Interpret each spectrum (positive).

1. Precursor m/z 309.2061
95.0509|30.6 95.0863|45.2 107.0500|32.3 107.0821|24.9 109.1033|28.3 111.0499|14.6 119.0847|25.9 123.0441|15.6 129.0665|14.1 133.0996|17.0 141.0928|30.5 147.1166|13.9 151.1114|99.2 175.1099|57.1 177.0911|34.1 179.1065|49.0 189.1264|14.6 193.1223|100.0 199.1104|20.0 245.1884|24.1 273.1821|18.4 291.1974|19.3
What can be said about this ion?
Ion formula C18H29O4+; adduct and structure open. Confidence 0.96. Eluted at 334 s.
Annotated peaks: m/z 193.1223 C12H17O2+ | m/z 189.1264 C13H17O+ | m/z 179.1065 C11H15O2+ | m/z 177.0911 C11H13O2+ | m/z 151.1114 C10H15O+ | m/z 147.1166 C11H15+ | m/z 123.0441 C7H7O2+ | m/z 119.0847 C9H11+ | m/z 107.0500 C7H7O+ | m/z 95.0863 C7H11+

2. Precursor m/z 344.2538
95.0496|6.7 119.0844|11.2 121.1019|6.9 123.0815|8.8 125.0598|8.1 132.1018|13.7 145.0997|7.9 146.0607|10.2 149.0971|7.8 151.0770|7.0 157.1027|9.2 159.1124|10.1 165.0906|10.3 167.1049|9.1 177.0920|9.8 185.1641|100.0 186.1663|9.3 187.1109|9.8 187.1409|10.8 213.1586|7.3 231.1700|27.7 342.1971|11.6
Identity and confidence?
Ion formula C17H34N3O4+; adduct and structure open. Confidence 0.93. Eluted at 184 s.
Annotated peaks: m/z 231.1700 C11H23N2O3+ | m/z 213.1586 C11H21N2O2+ | m/z 187.1109 C13H15O+ | m/z 185.1641 C10H21N2O+ | m/z 165.0906 C10H13O2+ | m/z 159.1124 C7H15N2O2+ | m/z 146.0607 C9H8NO+ | m/z 132.1018 C6H14NO2+ | m/z 125.0598 C7H9O2+ | m/z 121.1019 C9H13+ | m/z 119.0844 C9H11+ | m/z 95.0496 C6H7O+
Possible structures for C17H33N3O4 [M+H]+ (probability): 4% Leu-Val-Leu, CC(C)CC(N)C(=O)NC(C(=O)NC(CC(C)C)C(=O)O)C(C)C | 3% Ile-Val-Ile, CCC(C)C(N)C(=O)NC(C(=O)NC(C(=O)O)C(C)CC)C(C)C | 3% Val-Ile-Leu, CCC(C)C(NC(=O)C(N)C(C)C)C(=O)NC(CC(C)C)C(=O)O | 90% other

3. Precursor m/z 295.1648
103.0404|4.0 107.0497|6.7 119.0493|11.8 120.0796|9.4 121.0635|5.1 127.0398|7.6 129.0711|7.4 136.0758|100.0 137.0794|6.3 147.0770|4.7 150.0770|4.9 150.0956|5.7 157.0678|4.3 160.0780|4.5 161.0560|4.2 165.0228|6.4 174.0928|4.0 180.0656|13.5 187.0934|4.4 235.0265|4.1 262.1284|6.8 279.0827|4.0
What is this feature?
C15H23N2O4+; most likely C15H22N2O4 as [M+H]+. No structure assigned. Class: Carboxylic acids and derivatives. Confidence 0.95. Eluted at 90 s.
Annotated peaks: m/z 180.0656 C9H10NO3+ | m/z 161.0560 C5H9N2O4+ | m/z 147.0770 C5H11N2O3+ | m/z 136.0758 C8H10NO+ | m/z 127.0398 C6H7O3+ | m/z 119.0493 C8H7O+ | m/z 107.0497 C7H7O+

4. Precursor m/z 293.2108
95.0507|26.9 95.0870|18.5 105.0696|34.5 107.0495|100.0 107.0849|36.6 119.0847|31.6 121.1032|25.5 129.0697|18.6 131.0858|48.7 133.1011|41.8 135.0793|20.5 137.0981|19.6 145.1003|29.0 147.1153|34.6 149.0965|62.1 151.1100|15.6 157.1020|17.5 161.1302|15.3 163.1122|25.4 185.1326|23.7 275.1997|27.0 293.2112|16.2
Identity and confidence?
Ion formula C18H29O3+; adduct and structure open. Confidence 1.00. Eluted at 304 s.
Annotated peaks: m/z 293.2112 precursor | m/z 275.1997 C18H27O2+ | m/z 163.1122 C11H15O+ | m/z 157.1020 C12H13+ | m/z 149.0965 C10H13O+ | m/z 131.0858 C10H11+ | m/z 129.0697 C10H9+ | m/z 119.0847 C9H11+ | m/z 107.0849 C8H11+ | m/z 107.0495 C7H7O+ | m/z 105.0696 C8H9+

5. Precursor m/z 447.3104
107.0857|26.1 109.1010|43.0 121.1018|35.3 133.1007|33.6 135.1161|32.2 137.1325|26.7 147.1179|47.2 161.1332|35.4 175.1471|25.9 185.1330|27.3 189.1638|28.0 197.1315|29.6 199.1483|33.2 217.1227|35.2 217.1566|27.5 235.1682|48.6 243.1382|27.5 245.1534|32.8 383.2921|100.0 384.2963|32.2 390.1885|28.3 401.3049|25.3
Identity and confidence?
Ion formula C27H43O5+; adduct and structure open. Confidence 0.96. Eluted at 309 s.
Annotated peaks: m/z 401.3049 C26H41O3+ | m/z 383.2921 C26H39O2+ | m/z 245.1534 C16H21O2+ | m/z 243.1382 C16H19O2+ | m/z 235.1682 C15H23O2+ | m/z 217.1227 C14H17O2+ | m/z 199.1483 C15H19+ | m/z 197.1315 C15H17+ | m/z 189.1638 C14H21+ | m/z 185.1330 C14H17+ | m/z 175.1471 C13H19+ | m/z 161.1332 C12H17+ | m/z 137.1325 C10H17+ | m/z 135.1161 C10H15+ | m/z 121.1018 C9H13+ | m/z 109.1010 C8H13+ | m/z 107.0857 C8H11+

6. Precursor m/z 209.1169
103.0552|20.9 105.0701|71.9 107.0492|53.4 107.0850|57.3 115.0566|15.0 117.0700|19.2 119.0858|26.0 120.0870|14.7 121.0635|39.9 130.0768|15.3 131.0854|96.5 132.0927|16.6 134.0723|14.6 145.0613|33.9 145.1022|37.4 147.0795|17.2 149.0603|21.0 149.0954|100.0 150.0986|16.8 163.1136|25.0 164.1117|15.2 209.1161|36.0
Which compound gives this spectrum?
Ion formula C12H17O3+; adduct and structure open. Confidence 1.00. Eluted at 162 s.
Annotated peaks: m/z 209.1161 precursor | m/z 149.0954 C10H13O+ | m/z 149.0603 C9H9O2+ | m/z 147.0795 C10H11O+ | m/z 134.0723 C9H10O+• | m/z 132.0927 C10H12+• | m/z 131.0854 C10H11+ | m/z 130.0768 C10H10+• | m/z 119.0858 C9H11+ | m/z 117.0700 C9H9+ | m/z 107.0850 C8H11+ | m/z 107.0492 C7H7O+ | m/z 105.0701 C8H9+

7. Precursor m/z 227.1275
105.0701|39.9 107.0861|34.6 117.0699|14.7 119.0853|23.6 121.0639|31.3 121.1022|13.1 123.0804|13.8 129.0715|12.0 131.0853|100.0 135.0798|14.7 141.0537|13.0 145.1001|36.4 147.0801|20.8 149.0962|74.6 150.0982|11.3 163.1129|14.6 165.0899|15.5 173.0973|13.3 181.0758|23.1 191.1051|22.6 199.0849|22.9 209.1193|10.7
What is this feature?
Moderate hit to 12-hydroxyjasmonic acid, O=C(O)CC1CCC(=O)C1CC=CCCO; C12H18O4 as [M+H]+. The formula is firmer than the structure. Class: Fatty Acyls. Eluted at 162 s.
Annotated peaks: m/z 165.0899 C10H13O2+ | m/z 149.0962 C10H13O+ | m/z 147.0801 C10H11O+ | m/z 131.0853 C10H11+ | m/z 123.0804 C8H11O+ | m/z 121.0639 C8H9O+ | m/z 119.0853 C9H11+ | m/z 117.0699 C9H9+ | m/z 107.0861 C8H11+ | m/z 105.0701 C8H9+

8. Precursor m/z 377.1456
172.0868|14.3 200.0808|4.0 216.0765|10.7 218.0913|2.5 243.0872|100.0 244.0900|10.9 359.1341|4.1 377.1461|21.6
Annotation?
Neutral formula C17H20N4O6 ([M+H]+); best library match Riboflavin, SMILES Cc1cc2nc3c(=O)[nH]c(=O)nc-3n(CC(O)C(O)C(O)CO)c2cc1C. Belongs to Organoheterocyclic compounds / Pteridines and derivatives. Eluted at 161 s.
Annotated peaks: m/z 377.1461 precursor | m/z 359.1341 C17H19N4O5+ | m/z 200.0808 C11H10N3O+ | m/z 172.0868 C10H10N3+

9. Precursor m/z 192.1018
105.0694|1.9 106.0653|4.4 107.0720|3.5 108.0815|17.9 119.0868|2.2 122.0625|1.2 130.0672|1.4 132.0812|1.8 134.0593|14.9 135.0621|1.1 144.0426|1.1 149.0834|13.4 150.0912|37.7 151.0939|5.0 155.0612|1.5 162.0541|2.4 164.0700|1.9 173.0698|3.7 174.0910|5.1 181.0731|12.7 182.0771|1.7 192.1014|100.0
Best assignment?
Ion formula C11H14NO2+; adduct and structure open. Class: Pyridines and derivatives. Confidence 1.00. Eluted at 139 s.
Annotated peaks: m/z 192.1014 precursor | m/z 174.0910 C11H12NO+ | m/z 164.0700 C9H10NO2+ | m/z 162.0541 C9H8NO2+ | m/z 150.0912 C9H12NO+ | m/z 149.0834 C9H11NO+• | m/z 134.0593 C8H8NO+ | m/z 132.0812 C9H10N+ | m/z 108.0815 C7H10N+ | m/z 106.0653 C7H8N+ | m/z 105.0694 C8H9+

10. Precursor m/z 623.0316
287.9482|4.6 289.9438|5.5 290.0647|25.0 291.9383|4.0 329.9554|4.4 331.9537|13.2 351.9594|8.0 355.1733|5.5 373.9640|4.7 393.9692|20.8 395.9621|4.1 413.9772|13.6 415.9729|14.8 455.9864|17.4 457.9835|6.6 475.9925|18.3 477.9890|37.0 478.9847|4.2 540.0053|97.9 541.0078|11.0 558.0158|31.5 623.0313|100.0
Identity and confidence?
Unassigned. Eluted at 196 s.

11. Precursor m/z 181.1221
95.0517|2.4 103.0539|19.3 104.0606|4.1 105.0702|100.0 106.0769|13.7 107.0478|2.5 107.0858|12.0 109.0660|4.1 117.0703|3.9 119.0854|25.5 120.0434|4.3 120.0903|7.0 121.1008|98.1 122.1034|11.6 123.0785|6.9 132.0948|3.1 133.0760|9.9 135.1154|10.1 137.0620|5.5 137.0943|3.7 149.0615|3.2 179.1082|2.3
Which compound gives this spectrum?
Ion formula C11H17O2+; adduct and structure open. Confidence 0.99. Eluted at 153 s.
Annotated peaks: m/z 121.1008 C9H13+ | m/z 119.0854 C9H11+ | m/z 107.0858 C8H11+ | m/z 106.0769 C8H10+• | m/z 105.0702 C8H9+ | m/z 103.0539 C8H7+

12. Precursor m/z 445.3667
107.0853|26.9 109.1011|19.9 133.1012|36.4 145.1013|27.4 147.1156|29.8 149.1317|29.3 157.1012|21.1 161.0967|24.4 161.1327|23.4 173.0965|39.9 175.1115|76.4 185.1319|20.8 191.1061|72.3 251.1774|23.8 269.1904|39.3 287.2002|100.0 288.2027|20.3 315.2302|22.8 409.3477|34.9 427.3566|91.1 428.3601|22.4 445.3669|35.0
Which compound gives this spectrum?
Ion formula C29H49O3+; adduct and structure open. Class: Steroids and steroid derivatives. Confidence 1.00. Eluted at 397 s.
Annotated peaks: m/z 445.3669 precursor | m/z 427.3566 C29H47O2+ | m/z 409.3477 C29H45O+ | m/z 315.2302 C21H31O2+ | m/z 287.2002 C19H27O2+ | m/z 191.1061 C12H15O2+ | m/z 185.1319 C14H17+ | m/z 175.1115 C12H15O+ | m/z 173.0965 C12H13O+ | m/z 161.1327 C12H17+ | m/z 161.0967 C11H13O+ | m/z 157.1012 C12H13+ | m/z 149.1317 C11H17+ | m/z 109.1011 C8H13+ | m/z 107.0853 C8H11+

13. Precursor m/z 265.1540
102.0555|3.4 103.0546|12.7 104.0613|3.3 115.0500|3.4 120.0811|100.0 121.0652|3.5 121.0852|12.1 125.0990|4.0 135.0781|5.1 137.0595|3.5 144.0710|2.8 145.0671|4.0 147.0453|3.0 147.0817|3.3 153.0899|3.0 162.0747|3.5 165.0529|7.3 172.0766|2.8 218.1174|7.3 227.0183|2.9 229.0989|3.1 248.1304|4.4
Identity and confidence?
C14H21N2O3+; most likely C14H20N2O3 as [M+H]+. No structure assigned. Class: Carboxylic acids and derivatives. Confidence 0.96. Eluted at 78 s.
Annotated peaks: m/z 218.1174 C13H16NO2+ | m/z 120.0811 C8H10N+ | m/z 103.0546 C8H7+
Possible structures for C14H20N2O3 [M+H]+ (probability): 18% Phenylalanylvaline, CC(C)C(NC(=O)C(N)Cc1ccccc1)C(=O)O | 82% other

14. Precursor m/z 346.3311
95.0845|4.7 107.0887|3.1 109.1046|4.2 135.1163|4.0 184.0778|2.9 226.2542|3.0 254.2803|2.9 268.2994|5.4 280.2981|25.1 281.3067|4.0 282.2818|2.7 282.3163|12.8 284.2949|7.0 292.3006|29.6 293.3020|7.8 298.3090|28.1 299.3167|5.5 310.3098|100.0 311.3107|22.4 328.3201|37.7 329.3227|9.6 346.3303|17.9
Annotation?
C20H44NO3+; most likely C20H43NO3 as [M+H]+. No structure assigned. Confidence 0.98. Eluted at 365 s.
Annotated peaks: m/z 328.3201 C20H42NO2+ | m/z 310.3098 C20H40NO+ | m/z 298.3090 C19H40NO+ | m/z 292.3006 C20H38N+ | m/z 284.2949 C18H38NO+ | m/z 282.3163 C19H40N+ | m/z 268.2994 C18H38N+ | m/z 95.0845 C7H11+

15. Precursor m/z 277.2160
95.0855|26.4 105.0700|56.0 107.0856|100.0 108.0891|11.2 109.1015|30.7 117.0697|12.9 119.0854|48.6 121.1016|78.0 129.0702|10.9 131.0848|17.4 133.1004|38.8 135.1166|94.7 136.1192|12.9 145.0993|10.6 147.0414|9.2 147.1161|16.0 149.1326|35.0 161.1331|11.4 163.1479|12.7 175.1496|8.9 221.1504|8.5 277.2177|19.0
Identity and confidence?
Ion formula C18H29O2+; adduct and structure open. Confidence 1.00. Eluted at 345 s.
Annotated peaks: m/z 277.2177 precursor | m/z 163.1479 C12H19+ | m/z 161.1331 C12H17+ | m/z 149.1326 C11H17+ | m/z 147.1161 C11H15+ | m/z 135.1166 C10H15+ | m/z 131.0848 C10H11+ | m/z 129.0702 C10H9+ | m/z 121.1016 C9H13+ | m/z 119.0854 C9H11+ | m/z 117.0697 C9H9+ | m/z 109.1015 C8H13+ | m/z 107.0856 C8H11+ | m/z 105.0700 C8H9+ | m/z 95.0855 C7H11+

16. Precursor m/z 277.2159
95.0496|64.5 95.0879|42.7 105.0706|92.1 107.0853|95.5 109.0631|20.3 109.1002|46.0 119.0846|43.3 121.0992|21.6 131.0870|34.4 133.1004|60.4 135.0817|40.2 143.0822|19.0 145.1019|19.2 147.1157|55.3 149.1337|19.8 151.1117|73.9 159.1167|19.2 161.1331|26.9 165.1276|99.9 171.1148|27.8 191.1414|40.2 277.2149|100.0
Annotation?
Ion formula C18H29O2+; adduct and structure open. Confidence 1.00. Eluted at 376 s.
Annotated peaks: m/z 277.2149 precursor | m/z 165.1276 C11H17O+ | m/z 161.1331 C12H17+ | m/z 159.1167 C12H15+ | m/z 151.1117 C10H15O+ | m/z 119.0846 C9H11+ | m/z 109.1002 C8H13+ | m/z 107.0853 C8H11+ | m/z 105.0706 C8H9+ | m/z 95.0496 C6H7O+

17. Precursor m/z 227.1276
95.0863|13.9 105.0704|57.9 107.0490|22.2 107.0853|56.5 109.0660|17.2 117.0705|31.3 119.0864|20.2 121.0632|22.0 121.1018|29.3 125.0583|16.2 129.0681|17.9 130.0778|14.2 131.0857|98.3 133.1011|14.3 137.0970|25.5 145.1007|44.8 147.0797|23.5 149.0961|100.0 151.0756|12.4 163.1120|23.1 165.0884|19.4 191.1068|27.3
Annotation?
Tentative: 12-hydroxyjasmonic acid (C12H18O4, [M+H]+), O=C(O)CC1CCC(=O)C1CC=CCCO, or a close isomer. (Lipids and lipid-like molecules > Fatty Acyls). Eluted at 163 s.
Annotated peaks: m/z 191.1068 C12H15O2+ | m/z 163.1120 C11H15O+ | m/z 149.0961 C10H13O+ | m/z 147.0797 C10H11O+ | m/z 131.0857 C10H11+ | m/z 130.0778 C10H10+• | m/z 121.1018 C9H13+ | m/z 119.0864 C9H11+ | m/z 117.0705 C9H9+ | m/z 107.0853 C8H11+ | m/z 107.0490 C7H7O+ | m/z 105.0704 C8H9+

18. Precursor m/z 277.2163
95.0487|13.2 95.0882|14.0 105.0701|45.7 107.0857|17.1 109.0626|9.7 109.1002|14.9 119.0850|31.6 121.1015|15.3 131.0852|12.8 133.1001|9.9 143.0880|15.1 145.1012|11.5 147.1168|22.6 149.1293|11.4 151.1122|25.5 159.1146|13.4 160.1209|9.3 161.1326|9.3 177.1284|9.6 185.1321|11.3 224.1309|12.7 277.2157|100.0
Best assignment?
Ion formula C18H29O2+; adduct and structure open. Confidence 0.98. Eluted at 379 s.
Annotated peaks: m/z 277.2157 precursor | m/z 161.1326 C12H17+ | m/z 151.1122 C10H15O+ | m/z 147.1168 C11H15+ | m/z 131.0852 C10H11+ | m/z 121.1015 C9H13+ | m/z 119.0850 C9H11+ | m/z 109.1002 C8H13+ | m/z 107.0857 C8H11+ | m/z 105.0701 C8H9+ | m/z 95.0487 C6H7O+

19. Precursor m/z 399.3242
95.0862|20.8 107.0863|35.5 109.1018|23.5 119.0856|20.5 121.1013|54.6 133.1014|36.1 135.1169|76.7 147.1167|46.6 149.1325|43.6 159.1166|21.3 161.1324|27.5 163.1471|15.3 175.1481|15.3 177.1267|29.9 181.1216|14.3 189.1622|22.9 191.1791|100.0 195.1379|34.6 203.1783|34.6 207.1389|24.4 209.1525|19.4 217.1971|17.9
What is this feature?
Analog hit: Obeticholic acid | CCC1C(O)C2C3CCC(C(C)CCC(=O)O)C3(C)CCC2C2(C)CCC(O)CC12 | [M+H-2H2O]+ | delta +14.0157 | +CH2. That gives C27H43O2+. Suggests one more CH2 (methylated form or homolog). The scaffold is a hypothesis. Eluted at 408 s.
Annotated peaks: m/z 209.1525 C13H21O2+ | m/z 203.1783 C15H23+ | m/z 195.1379 C12H19O2+ | m/z 191.1791 C14H23+ | m/z 181.1216 C11H17O2+ | m/z 177.1267 C12H17O+ | m/z 175.1481 C13H19+ | m/z 163.1471 C12H19+ | m/z 161.1324 C12H17+ | m/z 159.1166 C12H15+ | m/z 149.1325 C11H17+ | m/z 147.1167 C11H15+ | m/z 135.1169 C10H15+ | m/z 121.1013 C9H13+ | m/z 119.0856 C9H11+ | m/z 109.1018 C8H13+ | m/z 107.0863 C8H11+ | m/z 95.0862 C7H11+

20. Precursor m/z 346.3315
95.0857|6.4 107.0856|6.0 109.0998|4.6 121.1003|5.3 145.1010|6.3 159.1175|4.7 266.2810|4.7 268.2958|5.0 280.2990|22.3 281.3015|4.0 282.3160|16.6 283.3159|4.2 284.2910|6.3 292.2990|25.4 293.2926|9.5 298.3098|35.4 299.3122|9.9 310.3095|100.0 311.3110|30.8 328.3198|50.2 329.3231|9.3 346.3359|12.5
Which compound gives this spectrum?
C20H44NO3+; most likely C20H43NO3 as [M+H]+. No structure assigned. Confidence 0.98. Eluted at 363 s.
Annotated peaks: m/z 328.3198 C20H42NO2+ | m/z 310.3095 C20H40NO+ | m/z 298.3098 C19H40NO+ | m/z 292.2990 C20H38N+ | m/z 282.3160 C19H40N+ | m/z 280.2990 C19H38N+ | m/z 121.1003 C9H13+ | m/z 107.0856 C8H11+ | m/z 95.0857 C7H11+

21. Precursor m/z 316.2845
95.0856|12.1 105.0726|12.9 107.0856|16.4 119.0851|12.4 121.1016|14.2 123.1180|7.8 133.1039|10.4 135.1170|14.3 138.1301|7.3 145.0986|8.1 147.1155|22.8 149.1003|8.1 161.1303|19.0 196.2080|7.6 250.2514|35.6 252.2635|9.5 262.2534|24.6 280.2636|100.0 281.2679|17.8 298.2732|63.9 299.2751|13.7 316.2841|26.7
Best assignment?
Ion formula C18H38NO3+; adduct and structure open. Confidence 0.98. Eluted at 318 s.
Annotated peaks: m/z 316.2841 precursor | m/z 298.2732 C18H36NO2+ | m/z 280.2636 C18H34NO+ | m/z 262.2534 C18H32N+ | m/z 250.2514 C17H32N+ | m/z 135.1170 C10H15+ | m/z 121.1016 C9H13+ | m/z 119.0851 C9H11+ | m/z 107.0856 C8H11+ | m/z 95.0856 C7H11+

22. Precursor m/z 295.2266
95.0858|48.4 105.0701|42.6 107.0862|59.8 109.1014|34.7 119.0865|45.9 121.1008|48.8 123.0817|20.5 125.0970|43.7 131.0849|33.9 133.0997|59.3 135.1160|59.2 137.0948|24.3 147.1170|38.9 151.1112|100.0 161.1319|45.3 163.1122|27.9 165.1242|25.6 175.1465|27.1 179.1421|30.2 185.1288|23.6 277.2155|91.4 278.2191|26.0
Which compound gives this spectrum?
Ion formula C18H31O3+; adduct and structure open. Confidence 1.00. Eluted at 329 s.
Annotated peaks: m/z 277.2155 C18H29O2+ | m/z 179.1421 C12H19O+ | m/z 163.1122 C11H15O+ | m/z 161.1319 C12H17+ | m/z 151.1112 C10H15O+ | m/z 147.1170 C11H15+ | m/z 135.1160 C10H15+ | m/z 131.0849 C10H11+ | m/z 121.1008 C9H13+ | m/z 109.1014 C8H13+ | m/z 107.0862 C8H11+ | m/z 105.0701 C8H9+ | m/z 95.0858 C7H11+

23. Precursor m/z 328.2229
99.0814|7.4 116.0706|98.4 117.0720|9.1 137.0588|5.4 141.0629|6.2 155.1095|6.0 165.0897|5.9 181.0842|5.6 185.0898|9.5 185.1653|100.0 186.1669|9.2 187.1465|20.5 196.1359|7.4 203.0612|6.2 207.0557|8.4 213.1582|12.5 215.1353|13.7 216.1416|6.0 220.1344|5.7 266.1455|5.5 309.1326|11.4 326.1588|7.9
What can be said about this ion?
C16H30N3O4+; most likely C16H29N3O4 as [M+H]+. No structure assigned. Class: Carboxylic acids and derivatives. Confidence 0.95. Eluted at 129 s.
Annotated peaks: m/z 185.1653 C10H21N2O+ | m/z 137.0588 C8H9O2+ | m/z 116.0706 C5H10NO2+
Possible structures for C16H29N3O4 [M+H]+ (probability): 29% Ile-Val-Pro, CCC(C)C(N)C(=O)NC(C(=O)N1CCCC1C(=O)O)C(C)C | 14% Leu-Val-Pro, CC(C)CC(N)C(=O)NC(C(=O)N1CCCC1C(=O)O)C(C)C | 10% Val-Ile-Pro, CCC(C)C(NC(=O)C(N)C(C)C)C(=O)N1CCCC1C(=O)O | 7% Val-Leu-Pro, CC(C)CC(NC(=O)C(N)C(C)C)C(=O)N1CCCC1C(=O)O | 40% other

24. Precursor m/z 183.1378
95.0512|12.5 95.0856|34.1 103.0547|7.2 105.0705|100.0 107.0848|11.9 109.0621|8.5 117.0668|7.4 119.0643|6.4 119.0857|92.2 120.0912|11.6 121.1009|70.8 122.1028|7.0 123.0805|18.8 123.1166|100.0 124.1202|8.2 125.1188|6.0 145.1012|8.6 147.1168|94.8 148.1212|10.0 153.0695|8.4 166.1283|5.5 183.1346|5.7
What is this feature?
Ion formula C11H19O2+; adduct and structure open. Confidence 1.00. Eluted at 199 s.
Annotated peaks: m/z 147.1168 C11H15+ | m/z 123.1166 C9H15+ | m/z 123.0805 C8H11O+ | m/z 121.1009 C9H13+ | m/z 119.0857 C9H11+ | m/z 107.0848 C8H11+ | m/z 105.0705 C8H9+ | m/z 103.0547 C8H7+ | m/z 95.0856 C7H11+

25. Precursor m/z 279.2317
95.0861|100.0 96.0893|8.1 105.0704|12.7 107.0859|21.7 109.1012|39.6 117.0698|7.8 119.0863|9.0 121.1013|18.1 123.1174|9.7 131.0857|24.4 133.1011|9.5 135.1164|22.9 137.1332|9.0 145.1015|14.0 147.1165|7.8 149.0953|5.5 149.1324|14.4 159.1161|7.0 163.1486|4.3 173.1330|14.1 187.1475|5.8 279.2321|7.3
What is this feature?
[M+H]+ of C18H30O2. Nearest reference: FA 18:3; the fit is partial. (fatty acid). Eluted at 364 s.
Annotated peaks: m/z 279.2321 precursor | m/z 163.1486 C12H19+ | m/z 149.1324 C11H17+ | m/z 149.0953 C10H13O+ | m/z 147.1165 C11H15+ | m/z 137.1332 C10H17+ | m/z 135.1164 C10H15+ | m/z 131.0857 C10H11+ | m/z 123.1174 C9H15+ | m/z 121.1013 C9H13+ | m/z 119.0863 C9H11+ | m/z 117.0698 C9H9+ | m/z 109.1012 C8H13+ | m/z 107.0859 C8H11+ | m/z 105.0704 C8H9+ | m/z 95.0861 C7H11+

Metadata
Source: Atta texana
MS platform: maXis
Setting: fungus garden layer A
Method: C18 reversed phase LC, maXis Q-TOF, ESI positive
Material: fungus garden
Extract: dichloromethane-methanol (2:1)
Dataset: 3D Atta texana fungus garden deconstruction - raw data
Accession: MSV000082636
